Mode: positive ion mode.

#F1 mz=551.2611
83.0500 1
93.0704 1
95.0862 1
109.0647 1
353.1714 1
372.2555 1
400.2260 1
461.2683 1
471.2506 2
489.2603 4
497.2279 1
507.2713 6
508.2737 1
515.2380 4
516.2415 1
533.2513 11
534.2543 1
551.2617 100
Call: Likely formula C30H40O8 ([M+Na]+, ion C30H40NaO8+). CE 27.5.
Peak formulas, by exact mass: m/z 551.2617 C30H40NaO8+ (precursor); m/z 533.2513 C30H38NaO7+ loss of H2O; m/z 507.2713 C29H40NaO6+ loss of CO2; m/z 471.2506 C29H36NaO4+ loss of CH4O4; m/z 109.0647 C7H9O+; m/z 95.0862 C7H11+; m/z 93.0704 C7H9+; m/z 83.0500 C5H7O+

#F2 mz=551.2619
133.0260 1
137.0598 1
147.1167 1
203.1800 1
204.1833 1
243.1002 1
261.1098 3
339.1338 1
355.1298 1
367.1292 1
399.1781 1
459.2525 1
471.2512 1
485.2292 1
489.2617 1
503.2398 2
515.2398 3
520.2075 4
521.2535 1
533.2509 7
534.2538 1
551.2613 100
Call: Likely formula C30H40O8 ([M+Na]+, ion C30H40NaO8+). CE 27.5.
Peak formulas, by exact mass: m/z 551.2613 C30H40NaO8+ (precursor); m/z 533.2509 C30H38NaO7+ loss of H2O; m/z 521.2535 C29H38NaO7+ loss of CH2O; m/z 503.2398 C29H36NaO6+ loss of CH4O2; m/z 489.2617 C29H38NaO5+ loss of CH2O3; m/z 471.2512 C29H36NaO4+ loss of CH4O4; m/z 399.1781 C21H28NaO6+; m/z 261.1098 C13H18NaO4+; m/z 243.1002 C13H16NaO3+; m/z 203.1800 C15H23+; m/z 147.1167 C11H15+; m/z 137.0598 C8H9O2+; m/z 133.0260 C6H6NaO2+

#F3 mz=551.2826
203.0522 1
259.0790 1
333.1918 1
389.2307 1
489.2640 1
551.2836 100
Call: Composition C27H44NaO10+; not identified further. CE 27.5.
Peak formulas, by exact mass: m/z 551.2836 C27H44NaO10+ (precursor); m/z 389.2307 C21H34NaO5+; m/z 333.1918 C16H29O7+; m/z 259.0790 C9H16NaO7+; m/z 203.0522 C6H12NaO6+
Structure candidates for C27H44O10 [M+Na]+, most likely first: CCC=CCC1C(=O)C=CC1CCCCCCCC(=O)OC(CO)COC1OC(CO)C(O)C(O)C1O (in silico): 0.10; CCC=CCC1C(=O)C=CC1CCCCCCCC(=O)OCC(O)COC1OC(CO)C(O)C(O)C1O: 0.06; something else: 0.84

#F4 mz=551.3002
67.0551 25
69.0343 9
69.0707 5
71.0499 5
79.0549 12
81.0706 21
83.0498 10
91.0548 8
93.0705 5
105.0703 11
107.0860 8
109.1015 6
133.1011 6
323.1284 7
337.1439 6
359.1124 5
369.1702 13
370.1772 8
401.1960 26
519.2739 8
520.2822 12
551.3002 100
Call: Composition C33H43O7+; not identified further. CE 27.5.
Peak formulas, by exact mass: m/z 551.3002 C33H43O7+ (precursor); m/z 520.2822 C32H40O6+•; m/z 519.2739 C32H39O6+ loss of CH4O; m/z 401.1960 C23H29O6+; m/z 370.1772 C22H26O5+•; m/z 369.1702 C22H25O5+; m/z 359.1124 C19H19O7+; m/z 337.1439 C21H21O4+; m/z 323.1284 C20H19O4+; m/z 133.1011 C10H13+; m/z 109.1015 C8H13+; m/z 107.0860 C8H11+; m/z 105.0703 C8H9+; m/z 93.0705 C7H9+; m/z 91.0548 C7H7+; m/z 83.0498 C5H7O+; m/z 81.0706 C6H9+; m/z 79.0549 C6H7+; m/z 71.0499 C4H7O+; m/z 69.0707 C5H9+; m/z 69.0343 C4H5O+; m/z 67.0551 C5H7+

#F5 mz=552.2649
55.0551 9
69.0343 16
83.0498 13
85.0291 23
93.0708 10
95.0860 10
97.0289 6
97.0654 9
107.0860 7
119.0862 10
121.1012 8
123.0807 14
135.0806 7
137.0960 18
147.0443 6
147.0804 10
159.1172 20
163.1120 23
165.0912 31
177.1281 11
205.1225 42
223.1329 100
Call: Likely formula C24H38O13 ([M+NH4]+, ion C24H42NO13+). CE 27.5.
Peak formulas, by exact mass: m/z 223.1329 C13H19O3+; m/z 205.1225 C13H17O2+; m/z 177.1281 C12H17O+; m/z 165.0912 C10H13O2+; m/z 163.1120 C11H15O+; m/z 159.1172 C12H15+; m/z 147.0804 C10H11O+; m/z 147.0443 C9H7O2+; m/z 137.0960 C9H13O+; m/z 135.0806 C9H11O+; m/z 123.0807 C8H11O+; m/z 121.1012 C9H13+; m/z 119.0862 C9H11+; m/z 107.0860 C8H11+; m/z 97.0654 C6H9O+; m/z 97.0289 C5H5O2+; m/z 95.0860 C7H11+; m/z 93.0708 C7H9+; m/z 85.0291 C4H5O2+; m/z 83.0498 C5H7O+; m/z 69.0343 C4H5O+; m/z 55.0551 C4H7+

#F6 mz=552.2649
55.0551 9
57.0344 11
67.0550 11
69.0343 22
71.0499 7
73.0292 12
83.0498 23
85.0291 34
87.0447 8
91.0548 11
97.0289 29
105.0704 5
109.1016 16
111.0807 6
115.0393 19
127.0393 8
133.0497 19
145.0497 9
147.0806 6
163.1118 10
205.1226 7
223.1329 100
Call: Likely formula C24H38O13 ([M+NH4]+, ion C24H42NO13+). CE 27.5.
Peak formulas, by exact mass: m/z 223.1329 C13H19O3+; m/z 205.1226 C13H17O2+; m/z 163.1118 C11H15O+; m/z 147.0806 C10H11O+; m/z 145.0497 C6H9O4+; m/z 133.0497 C5H9O4+; m/z 127.0393 C6H7O3+; m/z 115.0393 C5H7O3+; m/z 111.0807 C7H11O+; m/z 109.1016 C8H13+; m/z 105.0704 C8H9+; m/z 97.0289 C5H5O2+; m/z 91.0548 C7H7+; m/z 87.0447 C4H7O2+; m/z 85.0291 C4H5O2+; m/z 83.0498 C5H7O+; m/z 73.0292 C3H5O2+; m/z 71.0499 C4H7O+; m/z 69.0343 C4H5O+; m/z 67.0550 C5H7+; m/z 57.0344 C3H5O+; m/z 55.0551 C4H7+

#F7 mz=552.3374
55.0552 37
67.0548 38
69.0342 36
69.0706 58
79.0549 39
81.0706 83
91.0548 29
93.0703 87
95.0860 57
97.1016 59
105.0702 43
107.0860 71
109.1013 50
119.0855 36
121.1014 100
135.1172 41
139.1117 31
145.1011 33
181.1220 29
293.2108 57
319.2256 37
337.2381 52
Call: Likely formula C26H46O11 ([M+NH4]+, ion C26H50NO11+). CE 27.5.
Peak formulas, by exact mass: m/z 293.2108 C18H29O3+; m/z 181.1220 C11H17O2+; m/z 145.1011 C11H13+; m/z 139.1117 C9H15O+; m/z 135.1172 C10H15+; m/z 121.1014 C9H13+; m/z 119.0855 C9H11+; m/z 109.1013 C8H13+; m/z 107.0860 C8H11+; m/z 105.0702 C8H9+; m/z 97.1016 C7H13+; m/z 95.0860 C7H11+; m/z 93.0703 C7H9+; m/z 91.0548 C7H7+; m/z 81.0706 C6H9+; m/z 79.0549 C6H7+; m/z 69.0706 C5H9+; m/z 69.0342 C4H5O+; m/z 67.0548 C5H7+; m/z 55.0552 C4H7+

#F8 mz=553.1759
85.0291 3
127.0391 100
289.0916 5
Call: Composition C22H33O16+; not identified further. CE 27.5.
Peak formulas, by exact mass: m/z 289.0916 C12H17O8+; m/z 127.0391 C6H7O3+

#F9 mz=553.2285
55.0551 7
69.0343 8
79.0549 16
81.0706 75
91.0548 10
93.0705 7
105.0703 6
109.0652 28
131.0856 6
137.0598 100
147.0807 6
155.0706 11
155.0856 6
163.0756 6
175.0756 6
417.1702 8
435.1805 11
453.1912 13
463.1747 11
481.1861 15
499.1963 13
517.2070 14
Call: Composition C27H37O12+; not identified further. CE 27.5.
Peak formulas, by exact mass: m/z 517.2070 C27H33O10+ loss of 2 H2O; m/z 499.1963 C27H31O9+ loss of 3 H2O; m/z 481.1861 C27H29O8+ loss of H8O4; m/z 463.1747 C27H27O7+ loss of H10O5; m/z 453.1912 C26H29O7+; m/z 435.1805 C26H27O6+; m/z 417.1702 C26H25O5+; m/z 175.0756 C11H11O2+; m/z 163.0756 C10H11O2+; m/z 155.0856 C12H11+; m/z 155.0706 C8H11O3+; m/z 147.0807 C10H11O+; m/z 137.0598 C8H9O2+; m/z 131.0856 C10H11+; m/z 109.0652 C7H9O+; m/z 105.0703 C8H9+; m/z 93.0705 C7H9+; m/z 91.0548 C7H7+; m/z 81.0706 C6H9+; m/z 79.0549 C6H7+; m/z 69.0343 C4H5O+; m/z 55.0551 C4H7+

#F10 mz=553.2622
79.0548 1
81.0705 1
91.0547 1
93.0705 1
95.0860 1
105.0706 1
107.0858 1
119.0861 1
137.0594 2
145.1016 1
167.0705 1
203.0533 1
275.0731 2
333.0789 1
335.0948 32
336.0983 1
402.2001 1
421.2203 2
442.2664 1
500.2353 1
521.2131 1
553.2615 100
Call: Likely formula C26H42O11 ([M+Na]+, ion C26H42NaO11+). CE 27.5.
Peak formulas, by exact mass: m/z 553.2615 C26H42NaO11+ (precursor); m/z 421.2203 C21H34NaO7+; m/z 335.0948 C11H20NaO10+; m/z 203.0533 C6H12NaO6+; m/z 137.0594 C8H9O2+

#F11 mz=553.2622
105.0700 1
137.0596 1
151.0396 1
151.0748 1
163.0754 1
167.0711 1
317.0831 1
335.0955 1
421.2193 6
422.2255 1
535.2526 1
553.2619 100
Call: Likely formula C26H42O11 ([M+Na]+, ion C26H42NaO11+). Likely class: Prenol lipids. CE 27.5.
Peak formulas, by exact mass: m/z 553.2619 C26H42NaO11+ (precursor); m/z 535.2526 C26H40NaO10+ loss of H2O; m/z 421.2193 C21H34NaO7+; m/z 335.0955 C11H20NaO10+; m/z 167.0711 C9H11O3+; m/z 163.0754 C10H11O2+; m/z 151.0748 C9H11O2+; m/z 151.0396 C8H7O3+; m/z 137.0596 C8H9O2+; m/z 105.0700 C8H9+

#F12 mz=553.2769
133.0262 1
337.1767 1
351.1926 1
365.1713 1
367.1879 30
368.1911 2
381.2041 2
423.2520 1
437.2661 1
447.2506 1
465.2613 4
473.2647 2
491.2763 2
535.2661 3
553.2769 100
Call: Likely formula C30H42O8 ([M+Na]+, ion C30H42NaO8+). CE 27.5.
Peak formulas, by exact mass: m/z 553.2769 C30H42NaO8+ (precursor); m/z 535.2661 C30H40NaO7+ loss of H2O; m/z 491.2763 C29H40NaO5+ loss of CH2O3; m/z 465.2613 C27H38NaO5+ loss of C3H4O3; m/z 423.2520 C25H36NaO4+; m/z 381.2041 C22H30NaO4+; m/z 367.1879 C21H28NaO4+; m/z 133.0262 C6H6NaO2+

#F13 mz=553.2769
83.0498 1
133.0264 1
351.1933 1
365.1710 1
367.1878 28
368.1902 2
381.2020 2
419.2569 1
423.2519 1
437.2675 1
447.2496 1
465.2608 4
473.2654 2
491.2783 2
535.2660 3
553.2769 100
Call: Likely formula C30H42O8 ([M+Na]+, ion C30H42NaO8+). CE 27.5.
Peak formulas, by exact mass: m/z 553.2769 C30H42NaO8+ (precursor); m/z 535.2660 C30H40NaO7+ loss of H2O; m/z 491.2783 C29H40NaO5+ loss of CH2O3; m/z 465.2608 C27H38NaO5+ loss of C3H4O3; m/z 423.2519 C25H36NaO4+; m/z 367.1878 C21H28NaO4+

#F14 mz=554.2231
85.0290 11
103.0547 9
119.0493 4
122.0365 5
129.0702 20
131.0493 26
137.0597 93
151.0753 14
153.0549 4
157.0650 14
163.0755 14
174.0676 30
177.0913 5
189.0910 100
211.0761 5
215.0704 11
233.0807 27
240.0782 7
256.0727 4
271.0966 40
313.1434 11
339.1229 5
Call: Likely formula C26H32O12 ([M+NH4]+, ion C26H36NO12+). CE 27.5.
Peak formulas, by exact mass: m/z 313.1434 C19H21O4+; m/z 271.0966 C16H15O4+; m/z 233.0807 C13H13O4+; m/z 215.0704 C13H11O3+; m/z 211.0761 C14H11O2+; m/z 189.0910 C12H13O2+; m/z 177.0913 C11H13O2+; m/z 174.0676 C11H10O2+•; m/z 163.0755 C10H11O2+; m/z 157.0650 C11H9O+; m/z 153.0549 C8H9O3+; m/z 151.0753 C9H11O2+; m/z 137.0597 C8H9O2+; m/z 131.0493 C9H7O+; m/z 129.0702 C10H9+; m/z 119.0493 C8H7O+; m/z 103.0547 C8H7+; m/z 85.0290 C4H5O2+

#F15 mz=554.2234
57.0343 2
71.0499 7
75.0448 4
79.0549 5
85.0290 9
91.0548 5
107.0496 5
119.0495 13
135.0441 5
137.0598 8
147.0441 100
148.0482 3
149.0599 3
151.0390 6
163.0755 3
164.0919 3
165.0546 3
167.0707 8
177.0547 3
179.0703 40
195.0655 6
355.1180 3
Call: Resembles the [M+NH4]+ spectrum of Prinsepiol-4-O-Beta-D-Glucopyranoside (COc1cc(C2OCC3(O)C(c4ccc(OC5OC(CO)C(O)C(O)C5O)c(OC)c4)OCC23O)ccc1O, m/z 570.2181); the precursor differs by -O. Formula C26H32O12, [M+NH4]+. Most simply one oxygen fewer (a deoxy form), position undetermined. Treat the relationship as a lead only. CE 27.5.
Peak formulas, by exact mass: m/z 195.0655 C10H11O4+; m/z 179.0703 C10H11O3+; m/z 177.0547 C10H9O3+; m/z 167.0707 C9H11O3+; m/z 165.0546 C9H9O3+; m/z 163.0755 C10H11O2+; m/z 149.0599 C9H9O2+; m/z 147.0441 C9H7O2+; m/z 137.0598 C8H9O2+; m/z 135.0441 C8H7O2+; m/z 119.0495 C8H7O+; m/z 107.0496 C7H7O+; m/z 91.0548 C7H7+; m/z 85.0290 C4H5O2+

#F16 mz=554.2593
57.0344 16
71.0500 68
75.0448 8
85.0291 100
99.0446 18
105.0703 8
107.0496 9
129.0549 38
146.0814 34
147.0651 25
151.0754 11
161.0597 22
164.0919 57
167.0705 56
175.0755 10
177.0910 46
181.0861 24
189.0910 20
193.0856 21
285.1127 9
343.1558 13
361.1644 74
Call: Composition C27H40NO11+; not identified further. Likely class: 2-arylbenzofuran flavonoids. CE 27.5.
Peak formulas, by exact mass: m/z 361.1644 C20H25O6+; m/z 285.1127 C17H17O4+; m/z 193.0856 C11H13O3+; m/z 189.0910 C12H13O2+; m/z 181.0861 C10H13O3+; m/z 177.0910 C11H13O2+; m/z 175.0755 C11H11O2+; m/z 167.0705 C9H11O3+; m/z 164.0919 C6H14NO4+; m/z 161.0597 C10H9O2+; m/z 151.0754 C9H11O2+; m/z 147.0651 C6H11O4+; m/z 129.0549 C6H9O3+; m/z 107.0496 C7H7O+; m/z 105.0703 C8H9+; m/z 99.0446 C5H7O2+; m/z 85.0291 C4H5O2+; m/z 75.0448 C3H7O2+; m/z 71.0500 C4H7O+; m/z 57.0344 C3H5O+

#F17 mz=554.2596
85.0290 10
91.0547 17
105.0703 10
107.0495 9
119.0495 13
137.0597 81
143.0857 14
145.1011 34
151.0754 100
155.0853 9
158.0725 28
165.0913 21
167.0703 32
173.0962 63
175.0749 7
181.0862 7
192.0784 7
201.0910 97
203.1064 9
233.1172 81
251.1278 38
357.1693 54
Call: Likely formula C27H36O11 ([M+NH4]+, ion C27H40NO11+). CE 27.5.
Peak formulas, by exact mass: m/z 357.1693 C21H25O5+; m/z 251.1278 C14H19O4+; m/z 233.1172 C14H17O3+; m/z 203.1064 C13H15O2+; m/z 201.0910 C13H13O2+; m/z 181.0862 C10H13O3+; m/z 175.0749 C11H11O2+; m/z 173.0962 C12H13O+; m/z 167.0703 C9H11O3+; m/z 165.0913 C10H13O2+; m/z 158.0725 C11H10O+•; m/z 155.0853 C12H11+; m/z 151.0754 C9H11O2+; m/z 145.1011 C11H13+; m/z 143.0857 C11H11+; m/z 137.0597 C8H9O2+; m/z 119.0495 C8H7O+; m/z 107.0495 C7H7O+; m/z 105.0703 C8H9+; m/z 91.0547 C7H7+; m/z 85.0290 C4H5O2+

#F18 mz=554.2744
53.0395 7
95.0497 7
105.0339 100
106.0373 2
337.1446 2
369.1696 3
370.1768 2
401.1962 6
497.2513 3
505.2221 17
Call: Likely formula C31H36O8 ([M+NH4]+, ion C31H40NO8+). Likely class: Tannins. CE 27.5.
Peak formulas, by exact mass: m/z 505.2221 C30H33O7+ loss of CH7NO; m/z 401.1962 C23H29O6+; m/z 105.0339 C7H5O+; m/z 95.0497 C6H7O+; m/z 53.0395 C4H5+

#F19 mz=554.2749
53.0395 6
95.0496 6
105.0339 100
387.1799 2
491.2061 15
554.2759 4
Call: Composition C31H40NO8+; not identified further. Likely class: Tannins. CE 27.5.
Peak formulas, by exact mass: m/z 554.2759 C31H40NO8+ (precursor); m/z 491.2061 C29H31O7+ loss of C2H9NO; m/z 105.0339 C7H5O+; m/z 95.0496 C6H7O+; m/z 53.0395 C4H5+

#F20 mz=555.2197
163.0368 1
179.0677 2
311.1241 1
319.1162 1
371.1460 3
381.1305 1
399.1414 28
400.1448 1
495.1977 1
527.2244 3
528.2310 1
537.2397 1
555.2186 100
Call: Likely formula C28H36O10 ([M+Na]+, ion C28H36NaO10+). CE 27.5.
Peak formulas, by exact mass: m/z 555.2186 C28H36NaO10+ (precursor); m/z 527.2244 C27H36NaO9+ loss of CO; m/z 399.1414 C20H24NaO7+; m/z 371.1460 C19H24NaO6+; m/z 179.0677 C8H12NaO3+

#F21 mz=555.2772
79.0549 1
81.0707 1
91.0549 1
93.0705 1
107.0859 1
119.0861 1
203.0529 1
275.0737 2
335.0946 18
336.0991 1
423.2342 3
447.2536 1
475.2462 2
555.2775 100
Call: Likely formula C26H44O11 ([M+Na]+, ion C26H44NaO11+). CE 27.5.
Peak formulas, by exact mass: m/z 555.2775 C26H44NaO11+ (precursor); m/z 335.0946 C11H20NaO10+; m/z 275.0737 C9H16NaO8+; m/z 203.0529 C6H12NaO6+

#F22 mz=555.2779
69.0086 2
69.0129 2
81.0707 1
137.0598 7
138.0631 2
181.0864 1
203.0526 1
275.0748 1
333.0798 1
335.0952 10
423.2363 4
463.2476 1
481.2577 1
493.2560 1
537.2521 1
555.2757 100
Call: Composition C26H44NaO11+; not identified further. CE 27.5.
Peak formulas, by exact mass: m/z 555.2757 C26H44NaO11+ (precursor); m/z 423.2363 C21H36NaO7+; m/z 335.0952 C11H20NaO10+; m/z 333.0798 C11H18NaO10+; m/z 275.0748 C9H16NaO8+; m/z 203.0526 C6H12NaO6+; m/z 181.0864 C10H13O3+; m/z 137.0598 C8H9O2+; m/z 81.0707 C6H9+

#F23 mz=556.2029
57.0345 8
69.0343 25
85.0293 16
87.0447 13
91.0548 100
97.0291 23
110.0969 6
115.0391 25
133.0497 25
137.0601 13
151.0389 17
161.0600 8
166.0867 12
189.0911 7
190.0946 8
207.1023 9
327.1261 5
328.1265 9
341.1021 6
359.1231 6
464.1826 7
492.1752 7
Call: Likely formula C25H30O13 ([M+NH4]+, ion C25H34NO13+). CE 27.5.
Peak formulas, by exact mass: m/z 207.1023 C12H15O3+; m/z 189.0911 C12H13O2+; m/z 166.0867 C9H12NO2+; m/z 161.0600 C10H9O2+; m/z 151.0389 C8H7O3+; m/z 137.0601 C8H9O2+; m/z 133.0497 C5H9O4+; m/z 115.0391 C5H7O3+; m/z 97.0291 C5H5O2+; m/z 91.0548 C7H7+; m/z 87.0447 C4H7O2+; m/z 85.0293 C4H5O2+; m/z 69.0343 C4H5O+; m/z 57.0345 C3H5O+
Structure candidates for C25H30O13 [M+NH4]+, most likely first: O=C(OCc1ccccc1)c1c(O)cccc1OC1OC(COC2OCC(O)(CO)C2O)C(O)C(O)C1O: 0.07; O=C(OCc1ccccc1)c1c(O)cccc1OC1OC(CO)C(O)C(O)C1OC1OCC(O)(CO)C1O: 0.04; something else: 0.89

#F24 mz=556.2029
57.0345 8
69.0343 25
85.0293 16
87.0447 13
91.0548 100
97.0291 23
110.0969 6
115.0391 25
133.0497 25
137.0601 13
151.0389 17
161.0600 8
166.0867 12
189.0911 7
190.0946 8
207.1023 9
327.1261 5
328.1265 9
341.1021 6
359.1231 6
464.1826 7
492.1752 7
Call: Likely formula C25H30O13 ([M+NH4]+, ion C25H34NO13+). CE 27.5.
Peak formulas, by exact mass: m/z 207.1023 C12H15O3+; m/z 189.0911 C12H13O2+; m/z 166.0867 C9H12NO2+; m/z 161.0600 C10H9O2+; m/z 151.0389 C8H7O3+; m/z 137.0601 C8H9O2+; m/z 133.0497 C5H9O4+; m/z 115.0391 C5H7O3+; m/z 97.0291 C5H5O2+; m/z 91.0548 C7H7+; m/z 87.0447 C4H7O2+; m/z 85.0293 C4H5O2+; m/z 69.0343 C4H5O+; m/z 57.0345 C3H5O+
Structure candidates for C25H30O13 [M+NH4]+, most likely first: O=C(OCc1ccccc1)c1c(O)cccc1OC1OC(COC2OCC(O)(CO)C2O)C(O)C(O)C1O: 0.07; O=C(OCc1ccccc1)c1c(O)cccc1OC1OC(CO)C(O)C(O)C1OC1OCC(O)(CO)C1O: 0.04; something else: 0.89

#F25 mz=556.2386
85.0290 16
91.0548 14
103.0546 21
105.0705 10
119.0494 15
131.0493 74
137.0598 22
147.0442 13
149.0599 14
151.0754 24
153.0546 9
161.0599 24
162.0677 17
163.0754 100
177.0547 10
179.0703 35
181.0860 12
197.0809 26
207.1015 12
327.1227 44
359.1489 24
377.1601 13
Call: Likely formula C26H34O12 ([M+NH4]+, ion C26H38NO12+). Likely class: Lignan glycosides. CE 27.5.
Peak formulas, by exact mass: m/z 377.1601 C20H25O7+; m/z 359.1489 C20H23O6+; m/z 207.1015 C12H15O3+; m/z 197.0809 C10H13O4+; m/z 181.0860 C10H13O3+; m/z 179.0703 C10H11O3+; m/z 177.0547 C10H9O3+; m/z 163.0754 C10H11O2+; m/z 162.0677 C10H10O2+•; m/z 161.0599 C10H9O2+; m/z 153.0546 C8H9O3+; m/z 151.0754 C9H11O2+; m/z 149.0599 C9H9O2+; m/z 147.0442 C9H7O2+; m/z 137.0598 C8H9O2+; m/z 131.0493 C9H7O+; m/z 119.0494 C8H7O+; m/z 105.0705 C8H9+; m/z 103.0546 C8H7+; m/z 91.0548 C7H7+; m/z 85.0290 C4H5O2+

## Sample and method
Source given for the study: Schisandra chinensis
Mass spectrometer: Q Exactive
Dataset: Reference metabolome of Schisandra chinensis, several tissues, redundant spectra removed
